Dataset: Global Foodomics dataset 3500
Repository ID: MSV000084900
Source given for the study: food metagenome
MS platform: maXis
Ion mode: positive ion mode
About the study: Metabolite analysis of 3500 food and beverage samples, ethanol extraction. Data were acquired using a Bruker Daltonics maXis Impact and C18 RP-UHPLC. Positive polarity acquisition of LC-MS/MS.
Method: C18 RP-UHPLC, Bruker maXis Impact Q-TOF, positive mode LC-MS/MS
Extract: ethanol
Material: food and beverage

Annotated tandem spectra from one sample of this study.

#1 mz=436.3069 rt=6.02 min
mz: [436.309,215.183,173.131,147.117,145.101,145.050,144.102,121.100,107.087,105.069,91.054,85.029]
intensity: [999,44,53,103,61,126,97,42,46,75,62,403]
ann: ["C25H42NO5+ precursor",null,null,"C11H15+","C11H13+","C6H9O4+","C7H14NO2+",null,null,"C8H9+","C7H7+","C4H5O2+"]
Result: Fragments are those of a acylcarnitine. Mass fits CAR 18:4;O, C25H41NO5, as [M+H]+.

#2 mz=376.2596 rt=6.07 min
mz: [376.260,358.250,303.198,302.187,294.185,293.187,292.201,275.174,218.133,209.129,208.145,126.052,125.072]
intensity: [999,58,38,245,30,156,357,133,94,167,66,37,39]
ann: ["C21H34N3O3+ precursor","C21H32N3O2+ loss of H2O",null,"C17H24N3O2+ loss of C4H10O","C20H24NO+ loss of CH10N2O2","C16H25N2O3+ loss of C5H9N","C16H26N3O2+ loss of C5H8O","C16H23N2O2+ loss of C5H11NO",null,"C11H17N2O2+ loss of C10H17NO","C11H18N3O+ loss of C10H16O2",null,null]
Result: Ion formula C21H34N3O3+; adduct and structure open. Estimated probability 0.94.

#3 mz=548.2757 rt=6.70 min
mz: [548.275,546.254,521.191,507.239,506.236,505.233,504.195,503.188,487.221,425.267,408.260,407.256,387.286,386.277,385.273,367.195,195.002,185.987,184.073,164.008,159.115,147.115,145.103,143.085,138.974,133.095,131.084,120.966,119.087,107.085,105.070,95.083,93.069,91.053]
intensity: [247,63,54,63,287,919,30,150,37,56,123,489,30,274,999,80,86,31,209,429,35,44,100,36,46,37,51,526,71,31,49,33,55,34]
ann: ["C27H44NNaO7P+ precursor",null,null,null,null,"C25H39NaO7P+ loss of C2H5N",null,null,null,null,null,null,null,null,null,null,null,null,null,"C2H8NNaO4P+",null,null,null,null,null,null,null,null,null,null,"C8H9+",null,"C7H9+",null]
Result: Ion formula C27H44NNaO7P+; adduct and structure open. Estimated probability 0.96.

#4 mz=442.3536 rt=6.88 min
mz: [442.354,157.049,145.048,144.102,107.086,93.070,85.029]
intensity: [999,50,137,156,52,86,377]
ann: ["C25H48NO5+ precursor","C7H9O4+",null,"C7H14NO2+","C8H11+","C7H9+","C4H5O2+"]
Result: [M+H]+ of CAR 18:1;O, C25H47NO5 (rule-based lipid annotation). Only the carbons, unsaturation and extra oxygens of the chain are known.

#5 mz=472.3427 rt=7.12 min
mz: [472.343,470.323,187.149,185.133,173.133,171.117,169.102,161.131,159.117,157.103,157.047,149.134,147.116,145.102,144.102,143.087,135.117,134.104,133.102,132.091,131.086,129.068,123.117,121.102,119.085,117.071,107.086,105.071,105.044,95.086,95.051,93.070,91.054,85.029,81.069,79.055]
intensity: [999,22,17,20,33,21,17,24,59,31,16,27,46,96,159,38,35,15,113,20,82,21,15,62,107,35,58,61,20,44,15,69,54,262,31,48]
ann: ["C29H46NO4+ precursor",null,"C14H19+","C14H17+","C13H17+","C13H15+","C13H13+",null,"C12H15+",null,null,null,null,"C11H13+","C7H14NO2+","C11H11+","C10H15+",null,"C10H13+",null,"C10H11+",null,"C9H15+","C9H13+","C9H11+","C9H9+","C8H11+","C8H9+",null,"C7H11+",null,"C7H9+","C7H7+","C4H5O2+","C6H9+","C6H7+"]
Result: Ion formula C29H46NO4+; adduct and structure open. Estimated probability 1.00.

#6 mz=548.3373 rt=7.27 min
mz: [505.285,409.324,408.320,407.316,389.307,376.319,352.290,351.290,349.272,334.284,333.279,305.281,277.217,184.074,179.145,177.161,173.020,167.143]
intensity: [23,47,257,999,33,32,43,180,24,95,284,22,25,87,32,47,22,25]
ann: [null,null,null,"C25H43O4+ loss of C2H8NO4P",null,null,null,"C22H39O3+ loss of C5H12NO5P",null,null,"C22H37O2+",null,null,null,null,null,null,null]
Result: Ion formula C27H51NO8P+; adduct and structure open. Estimated probability 0.99.

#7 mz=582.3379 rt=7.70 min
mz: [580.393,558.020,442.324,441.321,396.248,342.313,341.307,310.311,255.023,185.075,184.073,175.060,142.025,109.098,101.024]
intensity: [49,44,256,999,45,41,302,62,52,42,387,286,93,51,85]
ann: [null,null,null,"C25H45O6+ loss of C2H8NO4P",null,null,"C21H41O3+","C20H40NO+",null,null,null,"C7H11O5+",null,null,"C4H5O3+"]
Result: Ion formula C27H53NO10P+; adduct and structure open. Estimated probability 0.97.

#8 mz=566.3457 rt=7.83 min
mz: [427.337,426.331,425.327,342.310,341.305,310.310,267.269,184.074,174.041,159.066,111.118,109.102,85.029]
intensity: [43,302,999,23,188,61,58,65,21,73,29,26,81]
ann: [null,null,"C25H45O5+ loss of C2H8NO4P",null,"C21H41O3+","C20H40NO+","C18H35O+",null,null,"C7H11O4+",null,null,"C4H5O2+"]
Result: Ion formula C27H53NO9P+; adduct and structure open. Estimated probability 0.95.

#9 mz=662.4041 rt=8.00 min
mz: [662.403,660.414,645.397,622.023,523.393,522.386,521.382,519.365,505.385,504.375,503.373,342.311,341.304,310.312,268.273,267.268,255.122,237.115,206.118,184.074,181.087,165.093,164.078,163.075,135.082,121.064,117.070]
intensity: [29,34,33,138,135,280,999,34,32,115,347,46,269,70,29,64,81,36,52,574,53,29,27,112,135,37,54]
ann: ["C33H61NO10P+ precursor",null,null,null,"C31H56O4P+ loss of C2H5NO6",null,"C31H53O6+ loss of C2H8NO4P",null,null,null,"C31H51O5+ loss of C2H10NO5P",null,"C21H41O3+","C20H40NO+",null,"C18H35O+","C13H19O5+",null,"C12H16NO2+",null,"C10H13O3+",null,null,"C10H11O2+",null,null,"C9H9+"]
Result: Ion formula C33H61NO10P+; adduct and structure open. Estimated probability 0.99.

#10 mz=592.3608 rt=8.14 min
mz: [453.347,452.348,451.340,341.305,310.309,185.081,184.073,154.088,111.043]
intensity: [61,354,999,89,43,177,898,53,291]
ann: [null,"C23H51NO5P+ loss of C6H4O4","C27H47O5+ loss of C2H8NO4P","C21H41O3+",null,"C9H13O4+",null,null,"C6H7O2+"]
Result: Ion formula C29H55NO9P+; adduct and structure open. Class: Glycerophospholipids. Estimated probability 0.93.

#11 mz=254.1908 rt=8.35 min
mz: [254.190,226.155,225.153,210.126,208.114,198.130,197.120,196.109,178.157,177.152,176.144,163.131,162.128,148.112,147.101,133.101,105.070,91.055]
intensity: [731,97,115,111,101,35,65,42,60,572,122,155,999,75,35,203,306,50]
ann: ["C18H24N+ precursor",null,null,null,null,null,null,null,null,"C12H19N+•","C12H18N+ loss of C6H6",null,"C11H16N+ loss of C7H8","C10H14N+ loss of C8H10",null,"C10H13+ loss of C8H11N","C8H9+ loss of C10H15N",null]
Result: Ion formula C18H24N+; adduct and structure open. Class: Benzene and substituted derivatives. Estimated probability 0.98.

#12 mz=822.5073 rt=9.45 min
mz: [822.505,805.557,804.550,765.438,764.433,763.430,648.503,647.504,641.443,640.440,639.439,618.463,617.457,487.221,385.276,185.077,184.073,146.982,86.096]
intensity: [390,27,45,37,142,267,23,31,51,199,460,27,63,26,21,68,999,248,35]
ann: ["C46H74NNaO8P+ precursor",null,null,null,null,"C43H65NaO8P+ loss of C3H9N",null,null,null,null,null,null,null,null,null,null,null,"C2H5NaO4P+",null]
Result: Ion formula C46H74NNaO8P+; adduct and structure open. Estimated probability 0.98.

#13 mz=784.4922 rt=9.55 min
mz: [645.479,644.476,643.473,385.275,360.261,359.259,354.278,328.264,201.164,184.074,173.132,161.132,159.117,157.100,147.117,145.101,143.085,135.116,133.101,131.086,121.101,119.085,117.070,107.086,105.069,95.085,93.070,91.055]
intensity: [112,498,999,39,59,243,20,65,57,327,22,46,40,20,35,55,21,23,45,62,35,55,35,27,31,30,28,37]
ann: [null,null,"C43H63O4+ loss of C2H8NO4P",null,null,"C23H35O3+",null,"C22H34NO+","C15H21+",null,null,"C12H17+","C12H15+",null,null,"C11H13+",null,null,"C10H13+","C10H11+",null,"C9H11+",null,null,null,null,null,null]
Result: Ion formula C45H71NO8P+; adduct and structure open. Class: Glycerophospholipids. Estimated probability 0.95.

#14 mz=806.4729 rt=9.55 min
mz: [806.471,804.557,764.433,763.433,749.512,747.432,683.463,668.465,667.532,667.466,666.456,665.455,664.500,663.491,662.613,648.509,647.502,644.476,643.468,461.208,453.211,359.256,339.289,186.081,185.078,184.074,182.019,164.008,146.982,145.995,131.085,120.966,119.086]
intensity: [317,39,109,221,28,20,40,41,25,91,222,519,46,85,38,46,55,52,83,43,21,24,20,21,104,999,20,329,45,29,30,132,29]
ann: ["C45H70NNaO8P+ precursor",null,null,"C43H65NaO8P+ loss of C2H5N",null,null,null,null,null,null,null,null,null,null,null,"C44H67NNaO+ loss of CH3O7P",null,null,null,null,null,null,null,null,null,null,null,"C2H8NNaO4P+","C2H5NaO4P+",null,null,null,null]
Result: Ion formula C45H70NNaO8P+; adduct and structure open. Estimated probability 0.92.

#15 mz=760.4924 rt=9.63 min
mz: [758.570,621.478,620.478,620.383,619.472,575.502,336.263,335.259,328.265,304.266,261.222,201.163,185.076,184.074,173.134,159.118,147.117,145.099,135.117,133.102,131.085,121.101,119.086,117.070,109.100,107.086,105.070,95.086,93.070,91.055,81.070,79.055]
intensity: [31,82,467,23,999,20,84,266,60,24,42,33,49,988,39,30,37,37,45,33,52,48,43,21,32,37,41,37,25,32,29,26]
ann: [null,null,null,null,"C41H63O4+ loss of C2H8NO4P",null,null,"C21H35O3+","C22H34NO+",null,"C18H29O+",null,null,null,null,null,null,null,"C10H15+",null,"C10H11+","C9H13+","C9H11+",null,null,null,"C8H9+",null,null,null,null,null]
Result: Ion formula C43H71NO8P+; adduct and structure open. Class: Glycerophospholipids. Estimated probability 0.99.

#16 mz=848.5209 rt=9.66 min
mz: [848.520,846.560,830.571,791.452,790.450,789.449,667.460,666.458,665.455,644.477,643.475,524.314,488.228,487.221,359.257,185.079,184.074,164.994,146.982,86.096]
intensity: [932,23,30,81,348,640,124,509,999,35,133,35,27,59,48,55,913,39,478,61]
ann: ["C48H76NNaO8P+ precursor",null,null,null,"C45H68NaO8P+•","C45H67NaO8P+ loss of C3H9N",null,null,null,null,null,null,null,"C25H37NaO6P+",null,null,null,null,"C2H5NaO4P+","C5H12N+"]
Result: Ion formula C48H76NNaO8P+; adduct and structure open. Estimated probability 0.97.

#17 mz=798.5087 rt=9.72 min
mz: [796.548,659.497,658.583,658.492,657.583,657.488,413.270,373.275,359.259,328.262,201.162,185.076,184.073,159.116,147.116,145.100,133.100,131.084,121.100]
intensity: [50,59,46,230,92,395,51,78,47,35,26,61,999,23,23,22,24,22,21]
ann: [null,null,null,null,null,"C44H65O4+ loss of C2H8NO4P","C26H37O4+","C24H37O3+","C23H35O3+",null,null,null,null,null,null,null,null,null,null]
Result: Precursor ion composition C46H73NO8P+; no structure assigned.

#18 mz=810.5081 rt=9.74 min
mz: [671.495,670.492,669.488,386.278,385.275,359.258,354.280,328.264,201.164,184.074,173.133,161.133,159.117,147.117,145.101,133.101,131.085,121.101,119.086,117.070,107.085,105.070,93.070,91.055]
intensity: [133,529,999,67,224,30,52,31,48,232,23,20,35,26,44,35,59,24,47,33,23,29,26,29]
ann: [null,null,"C45H65O4+ loss of C2H8NO4P",null,"C25H37O3+",null,"C24H36NO+",null,"C15H21+",null,null,null,null,null,"C11H13+",null,"C10H11+",null,"C9H11+",null,null,null,null,null]
Result: Ion formula C47H73NO8P+; adduct and structure open. Estimated probability 0.97.
